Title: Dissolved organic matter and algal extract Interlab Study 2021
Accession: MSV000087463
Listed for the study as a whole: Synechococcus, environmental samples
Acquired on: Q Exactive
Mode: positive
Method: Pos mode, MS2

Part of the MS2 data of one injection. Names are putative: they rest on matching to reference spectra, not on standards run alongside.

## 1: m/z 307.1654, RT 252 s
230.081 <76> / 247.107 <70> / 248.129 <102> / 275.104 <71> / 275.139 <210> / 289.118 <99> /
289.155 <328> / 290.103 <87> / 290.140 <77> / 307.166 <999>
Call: The ion is C16H23N2O4+.
Annotated peaks: 230.081 = C13H12NO3+ (loss of C3H11NO); 248.129 = C14H18NO3+ (loss of C2H5NO); 275.139 = C15H19N2O3+ (loss of CH4O); 289.155 = C16H21N2O3+ (loss of H2O); 290.140 = C16H20NO4+ (loss of NH3); 307.166 = C16H23N2O4+ (precursor)

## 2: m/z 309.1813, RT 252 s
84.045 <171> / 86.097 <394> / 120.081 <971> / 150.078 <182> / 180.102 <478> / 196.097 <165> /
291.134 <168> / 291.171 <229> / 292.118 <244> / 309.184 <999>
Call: Ion C16H25N2O4+, likely [M+H]+ of C16H24N2O4; structure open. Likely class: Carboxylic acids and derivatives.
Annotated peaks: 84.045 = C4H6NO+; 86.097 = C5H12N+; 120.081 = C8H10N+; 180.102 = C10H14NO2+; 196.097 = C10H14NO3+; 291.171 = C16H23N2O3+ (loss of H2O); 309.184 = C16H25N2O4+ (precursor)

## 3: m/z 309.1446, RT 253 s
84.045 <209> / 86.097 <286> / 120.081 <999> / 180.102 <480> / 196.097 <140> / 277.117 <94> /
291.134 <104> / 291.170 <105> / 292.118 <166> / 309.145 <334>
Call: The ion is C15H21N2O5+. Likely class: Carboxylic acids and derivatives.
Annotated peaks: 84.045 = C4H6NO+; 86.097 = C5H12N+; 120.081 = C8H10N+; 180.102 = C10H14NO2+; 196.097 = C10H14NO3+; 291.134 = C15H19N2O4+ (loss of H2O); 292.118 = C15H18NO5+ (loss of NH3); 309.145 = C15H21N2O5+ (precursor)

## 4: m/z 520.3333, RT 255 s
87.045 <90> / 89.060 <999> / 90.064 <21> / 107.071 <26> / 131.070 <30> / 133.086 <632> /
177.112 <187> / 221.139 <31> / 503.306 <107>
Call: Neutral formula C22H46O12 ([M+NH4]+); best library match undecaethylene glycol, SMILES OCCOCCOCCOCCOCCOCCOCCOCCOCCOCCOCCO. Belongs to Organic oxygen compounds / Organooxygen compounds.
Annotated peaks: 87.045 = C4H7O2+; 89.060 = C4H9O2+; 131.070 = C6H11O3+; 177.112 = C8H17O4+; 221.139 = C10H21O5+; 503.306 = C22H47O12+ (loss of NH3)

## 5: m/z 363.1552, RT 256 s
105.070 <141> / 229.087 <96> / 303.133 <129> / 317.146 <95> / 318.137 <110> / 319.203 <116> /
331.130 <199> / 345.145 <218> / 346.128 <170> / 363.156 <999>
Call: Tentative composition C18H23N2O6+.
Annotated peaks: 105.070 = C8H9+; 229.087 = C14H13O3+; 331.130 = C17H19N2O5+ (loss of CH4O); 345.145 = C18H21N2O5+ (loss of H2O); 346.128 = C18H20NO6+ (loss of NH3); 363.156 = C18H23N2O6+ (precursor)

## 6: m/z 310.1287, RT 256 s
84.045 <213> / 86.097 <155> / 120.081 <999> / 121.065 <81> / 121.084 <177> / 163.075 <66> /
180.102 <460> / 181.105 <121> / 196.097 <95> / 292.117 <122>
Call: Ion C15H20NO6+, likely [M+H]+ of C15H19NO6; structure open. Likely class: Carboxylic acids and derivatives.
Annotated peaks: 84.045 = C4H6NO+; 86.097 = C5H12N+; 120.081 = C8H10N+; 121.065 = C8H9O+; 163.075 = C10H11O2+; 180.102 = C10H14NO2+; 196.097 = C10H14NO3+

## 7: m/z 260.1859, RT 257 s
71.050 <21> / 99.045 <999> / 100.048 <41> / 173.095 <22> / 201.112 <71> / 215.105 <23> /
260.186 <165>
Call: The ion is C13H26NO4+.
Structure candidates for C13H26NO4 [M]+, most likely first: 8% [4-carboxy-3-(3-methylbutanoyloxy)butyl]-trimethylazanium, CC(C)CC(=O)OC(CC[N+](C)(C)C)CC(=O)O; 5% (4-carboxy-3-pentanoyloxybutyl)-trimethylazanium, CCCCC(=O)OC(CC[N+](C)(C)C)CC(=O)O; 87% other
Annotated peaks: 99.045 = C5H7O2+; 260.186 = C13H26NO4+ (precursor)

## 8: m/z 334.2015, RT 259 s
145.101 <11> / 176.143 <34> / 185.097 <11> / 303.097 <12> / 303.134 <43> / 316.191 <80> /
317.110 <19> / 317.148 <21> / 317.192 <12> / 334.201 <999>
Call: The ion is C19H28NO4+.
Annotated peaks: 145.101 = C11H13+; 176.143 = C12H18N+; 185.097 = C13H13O+; 316.191 = C19H26NO3+ (loss of H2O); 334.201 = C19H28NO4+ (precursor)

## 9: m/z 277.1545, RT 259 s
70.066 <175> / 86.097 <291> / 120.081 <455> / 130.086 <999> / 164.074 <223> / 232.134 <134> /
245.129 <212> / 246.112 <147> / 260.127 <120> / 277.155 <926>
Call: Ion C15H21N2O3+, likely [M+H]+ of C15H20N2O3; structure open. Likely class: Carboxylic acids and derivatives.
Annotated peaks: 70.066 = C4H8N+; 86.097 = C5H12N+; 120.081 = C8H10N+; 130.086 = C6H12NO2+; 232.134 = C14H18NO2+ (loss of CH3NO); 245.129 = C14H17N2O2+ (loss of CH4O); 277.155 = C15H21N2O3+ (precursor)

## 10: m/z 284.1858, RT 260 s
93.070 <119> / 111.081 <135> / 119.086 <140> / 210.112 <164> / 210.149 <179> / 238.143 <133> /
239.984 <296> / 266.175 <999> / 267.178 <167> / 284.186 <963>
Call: The ion is C15H26NO4+.
Annotated peaks: 93.070 = C7H9+; 111.081 = C7H11O+; 119.086 = C9H11+; 210.112 = C11H16NO3+ (loss of C4H10O); 210.149 = C12H20NO2+ (loss of C3H6O2); 266.175 = C15H24NO3+ (loss of H2O); 284.186 = C15H26NO4+ (precursor)

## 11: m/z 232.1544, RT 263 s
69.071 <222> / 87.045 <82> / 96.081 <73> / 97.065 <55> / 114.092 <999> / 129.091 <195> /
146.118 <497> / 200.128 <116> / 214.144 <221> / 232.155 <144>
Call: The ion is C11H22NO4+. Likely class: Fatty Acyls.
Annotated peaks: 69.071 = C5H9+; 87.045 = C4H7O2+; 96.081 = C6H10N+; 97.065 = C6H9O+; 114.092 = C6H12NO+; 129.091 = C7H13O2+; 146.118 = C7H16NO2+ (loss of C4H6O2); 200.128 = C10H18NO3+ (loss of CH4O); 214.144 = C11H20NO3+ (loss of H2O); 232.155 = C11H22NO4+ (precursor)

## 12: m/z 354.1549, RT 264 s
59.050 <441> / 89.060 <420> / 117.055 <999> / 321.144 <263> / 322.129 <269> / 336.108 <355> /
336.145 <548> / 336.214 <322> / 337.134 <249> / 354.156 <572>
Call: The ion is C17H24NO7+.
Annotated peaks: 59.050 = C3H7O+; 89.060 = C4H9O2+; 117.055 = C5H9O3+; 322.129 = C16H20NO6+ (loss of CH4O); 336.145 = C17H22NO6+ (loss of H2O); 354.156 = C17H24NO7+ (precursor)

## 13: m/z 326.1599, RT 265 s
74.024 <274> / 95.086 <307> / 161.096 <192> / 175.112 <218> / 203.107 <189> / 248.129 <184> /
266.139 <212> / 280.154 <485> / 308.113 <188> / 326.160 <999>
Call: Ion C16H24NO6+, likely [M+H]+ of C16H23NO6; structure open. Likely class: Carboxylic acids and derivatives.
Annotated peaks: 74.024 = C2H4NO2+; 95.086 = C7H11+; 161.096 = C11H13O+; 175.112 = C12H15O+; 203.107 = C13H15O2+; 248.129 = C14H18NO3+ (loss of C2H6O3); 266.139 = C14H20NO4+ (loss of C2H4O2); 280.154 = C15H22NO4+ (loss of CH2O2); 326.160 = C16H24NO6+ (precursor)

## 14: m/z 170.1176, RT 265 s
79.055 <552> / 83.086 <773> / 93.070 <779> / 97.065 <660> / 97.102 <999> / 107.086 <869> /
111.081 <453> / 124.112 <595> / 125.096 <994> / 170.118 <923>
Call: The ion is C9H16NO2+.
Structure candidates for C9H17NO3 [M+H-H2O]+, most likely first: 10% 9-amino-9-oxononanoic acid, NC(=O)CCCCCCCC(=O)O; 90% other
Annotated peaks: 79.055 = C6H7+ (loss of C3H9NO2); 83.086 = C6H11+ (loss of C3H5NO2); 93.070 = C7H9+ (loss of C2H7NO2); 97.065 = C6H9O+ (loss of C3H7NO); 97.102 = C7H13+ (loss of C2H3NO2); 107.086 = C8H11+ (loss of CH5NO2); 111.081 = C7H11O+ (loss of C2H5NO); 124.112 = C8H14N+ (loss of CH2O2); 125.096 = C8H13O+ (loss of CH3NO); 170.118 = C9H16NO2+ (precursor)

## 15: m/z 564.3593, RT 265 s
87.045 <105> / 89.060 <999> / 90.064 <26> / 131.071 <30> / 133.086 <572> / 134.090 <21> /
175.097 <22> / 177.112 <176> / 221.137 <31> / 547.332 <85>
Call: C24H50O13, seen as [M+NH4]+. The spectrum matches dodecaethylene glycol, OCCOCCOCCOCCOCCOCCOCCOCCOCCOCCOCCOCCO (MSI level 2). (Organooxygen compounds).
Annotated peaks: 87.045 = C4H7O2+; 89.060 = C4H9O2+; 131.071 = C6H11O3+; 175.097 = C8H15O4+; 177.112 = C8H17O4+; 547.332 = C24H51O13+ (loss of NH3)

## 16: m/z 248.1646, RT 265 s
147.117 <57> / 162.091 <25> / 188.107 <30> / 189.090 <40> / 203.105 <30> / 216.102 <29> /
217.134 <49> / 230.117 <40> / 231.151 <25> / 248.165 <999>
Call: The ion is C15H22NO2+.
Annotated peaks: 147.117 = C11H15+; 162.091 = C10H12NO+ (loss of C5H10O); 188.107 = C12H14NO+ (loss of C3H8O); 248.165 = C15H22NO2+ (precursor)

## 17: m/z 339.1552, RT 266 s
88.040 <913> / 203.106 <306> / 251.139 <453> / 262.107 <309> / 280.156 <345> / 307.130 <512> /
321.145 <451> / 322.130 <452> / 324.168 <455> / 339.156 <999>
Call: The ion is C16H23N2O6+.
Annotated peaks: 88.040 = C3H6NO2+; 251.139 = C13H19N2O3+ (loss of C3H4O3); 280.156 = C15H22NO4+ (loss of CHNO2); 307.130 = C15H19N2O5+ (loss of CH4O); 321.145 = C16H21N2O5+ (loss of H2O); 322.130 = C16H20NO6+ (loss of NH3); 339.156 = C16H23N2O6+ (precursor)

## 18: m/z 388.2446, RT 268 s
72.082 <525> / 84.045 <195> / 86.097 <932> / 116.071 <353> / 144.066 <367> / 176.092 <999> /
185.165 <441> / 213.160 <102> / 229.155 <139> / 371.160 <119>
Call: Ion C18H34N3O6+, likely [M+H]+ of C18H33N3O6; structure open. Likely class: Polypeptides.
Annotated peaks: 72.082 = C4H10N+; 84.045 = C4H6NO+; 86.097 = C5H12N+; 116.071 = C5H10NO2+; 144.066 = C6H10NO3+; 176.092 = C7H14NO4+; 185.165 = C10H21N2O+; 213.160 = C11H21N2O2+; 229.155 = C11H21N2O3+

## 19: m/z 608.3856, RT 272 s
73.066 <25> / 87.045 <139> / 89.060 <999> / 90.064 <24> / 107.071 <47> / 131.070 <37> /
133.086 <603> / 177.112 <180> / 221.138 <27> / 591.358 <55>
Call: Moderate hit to HO-PEG13-OH, OCCOCCOCCOCCOCCOCCOCCOCCOCCOCCOCCOCCOCCO; C26H54O14 as [M+NH4]+. The formula is firmer than the structure.
Annotated peaks: 73.066 = C4H9O+; 87.045 = C4H7O2+; 89.060 = C4H9O2+; 177.112 = C8H17O4+; 221.138 = C10H21O5+

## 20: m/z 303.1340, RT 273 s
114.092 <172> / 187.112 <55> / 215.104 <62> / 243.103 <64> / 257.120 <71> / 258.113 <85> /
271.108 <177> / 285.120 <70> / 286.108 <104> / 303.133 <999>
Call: Tentative composition C16H19N2O4+.
Annotated peaks: 114.092 = C6H12NO+; 187.112 = C13H15O+; 243.103 = C15H15O3+ (loss of CH4N2O); 258.113 = C15H16NO3+ (loss of CH3NO); 271.108 = C15H15N2O3+ (loss of CH4O); 286.108 = C16H16NO4+ (loss of NH3); 303.133 = C16H19N2O4+ (precursor)

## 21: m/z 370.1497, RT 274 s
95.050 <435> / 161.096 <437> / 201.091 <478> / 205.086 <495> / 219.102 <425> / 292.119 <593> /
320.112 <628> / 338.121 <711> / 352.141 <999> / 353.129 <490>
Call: The ion is C17H24NO8+.
Annotated peaks: 95.050 = C6H7O+; 161.096 = C11H13O+; 201.091 = C13H13O2+; 205.086 = C12H13O3+; 219.102 = C13H15O3+; 292.119 = C15H18NO5+ (loss of C2H6O3); 352.141 = C17H22NO7+ (loss of H2O)

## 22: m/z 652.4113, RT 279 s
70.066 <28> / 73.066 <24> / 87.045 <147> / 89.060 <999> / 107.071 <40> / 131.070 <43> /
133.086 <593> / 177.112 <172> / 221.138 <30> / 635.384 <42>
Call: [M+NH4]+ of C28H58O15. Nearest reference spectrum HO-PEG14-OH, OCCOCCOCCOCCOCCOCCOCCOCCOCCOCCOCCOCCOCCOCCO; the fit is partial, so an isomer is as likely.
Annotated peaks: 73.066 = C4H9O+; 87.045 = C4H7O2+; 89.060 = C4H9O2+; 131.070 = C6H11O3+; 177.112 = C8H17O4+

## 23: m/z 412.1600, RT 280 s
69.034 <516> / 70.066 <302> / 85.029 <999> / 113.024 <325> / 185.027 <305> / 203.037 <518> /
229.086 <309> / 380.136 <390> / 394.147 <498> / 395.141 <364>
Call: The ion is C19H26NO9+.
Annotated peaks: 69.034 = C4H5O+; 85.029 = C4H5O2+; 113.024 = C5H5O3+; 380.136 = C18H22NO8+ (loss of CH4O)

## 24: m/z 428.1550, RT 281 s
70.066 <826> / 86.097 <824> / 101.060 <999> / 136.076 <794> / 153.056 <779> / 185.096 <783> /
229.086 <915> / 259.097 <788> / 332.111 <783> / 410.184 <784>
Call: The ion is C19H26NO10+.
Annotated peaks: 101.060 = C5H9O2+; 153.056 = C8H9O3+; 185.096 = C13H13O+; 229.086 = C14H13O3+; 259.097 = C15H15O4+; 332.111 = C14H20O9+•

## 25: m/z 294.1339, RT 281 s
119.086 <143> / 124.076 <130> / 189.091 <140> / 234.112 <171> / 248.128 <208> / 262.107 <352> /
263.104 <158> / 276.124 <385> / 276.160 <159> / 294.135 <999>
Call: The ion is C15H20NO5+.
Annotated peaks: 119.086 = C9H11+; 124.076 = C7H10NO+; 234.112 = C13H16NO3+ (loss of C2H4O2); 276.124 = C15H18NO4+ (loss of H2O); 294.135 = C15H20NO5+ (precursor)

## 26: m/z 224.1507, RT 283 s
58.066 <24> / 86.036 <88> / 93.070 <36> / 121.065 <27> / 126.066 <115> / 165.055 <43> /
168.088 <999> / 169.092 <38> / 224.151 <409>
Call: Ion C10H18N5O+, likely [M+H]+ of C10H17N5O; structure open. Likely class: Triazines.
Structure candidates for C10H17N5O [M+H]+, most likely first: 49% CC(C)(C)Nc1nc(NC2CC2)nc(=O)[nH]1; 4% C=CCOc1nc(N)nc(NC(C)(C)C)n1 (in silico); 47% other
Annotated peaks: 126.066 = C5H8N3O+ (loss of C5H10N2); 168.088 = C6H10N5O+ (loss of C4H8); 224.151 = C10H18N5O+ (precursor)

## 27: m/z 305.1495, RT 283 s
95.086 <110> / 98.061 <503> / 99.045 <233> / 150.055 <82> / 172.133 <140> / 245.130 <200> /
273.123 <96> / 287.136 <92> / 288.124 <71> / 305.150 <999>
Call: The ion is C16H21N2O4+.
Annotated peaks: 95.086 = C7H11+; 98.061 = C5H8NO+; 99.045 = C5H7O2+; 150.055 = C8H8NO2+; 245.130 = C14H17N2O2+ (loss of C2H4O2); 273.123 = C15H17N2O3+ (loss of CH4O); 288.124 = C16H18NO4+ (loss of NH3); 305.150 = C16H21N2O4+ (precursor)

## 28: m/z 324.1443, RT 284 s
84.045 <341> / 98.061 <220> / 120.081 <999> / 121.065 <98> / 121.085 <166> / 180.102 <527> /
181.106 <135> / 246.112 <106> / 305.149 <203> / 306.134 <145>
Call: Ion C16H22NO6+, likely [M+H]+ of C16H21NO6; structure open. Likely class: Carboxylic acids and derivatives.
Annotated peaks: 84.045 = C4H6NO+; 98.061 = C5H8NO+; 120.081 = C8H10N+; 121.065 = C8H9O+; 180.102 = C10H14NO2+; 306.134 = C16H20NO5+ (loss of H2O)

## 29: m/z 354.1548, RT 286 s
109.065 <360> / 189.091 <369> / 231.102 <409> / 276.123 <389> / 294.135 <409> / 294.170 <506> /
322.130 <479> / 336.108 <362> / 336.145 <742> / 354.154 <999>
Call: The ion is C17H24NO7+.
Annotated peaks: 109.065 = C7H9O+; 189.091 = C12H13O2+; 231.102 = C14H15O3+; 276.123 = C15H18NO4+ (loss of C2H6O3); 294.135 = C15H20NO5+ (loss of C2H4O2); 322.130 = C16H20NO6+ (loss of CH4O); 336.145 = C17H22NO6+ (loss of H2O); 354.154 = C17H24NO7+ (precursor)

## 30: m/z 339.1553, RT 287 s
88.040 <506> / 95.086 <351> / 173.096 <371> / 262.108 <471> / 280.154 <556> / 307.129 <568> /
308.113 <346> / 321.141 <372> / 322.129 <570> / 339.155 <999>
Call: Tentative composition C16H23N2O6+.
Annotated peaks: 88.040 = C3H6NO2+; 95.086 = C7H11+; 173.096 = C12H13O+; 262.108 = C14H16NO4+ (loss of C2H7NO2); 280.154 = C15H22NO4+ (loss of CHNO2); 307.129 = C15H19N2O5+ (loss of CH4O); 308.113 = C15H18NO6+ (loss of CH5N); 322.129 = C16H20NO6+ (loss of NH3); 339.155 = C16H23N2O6+ (precursor)
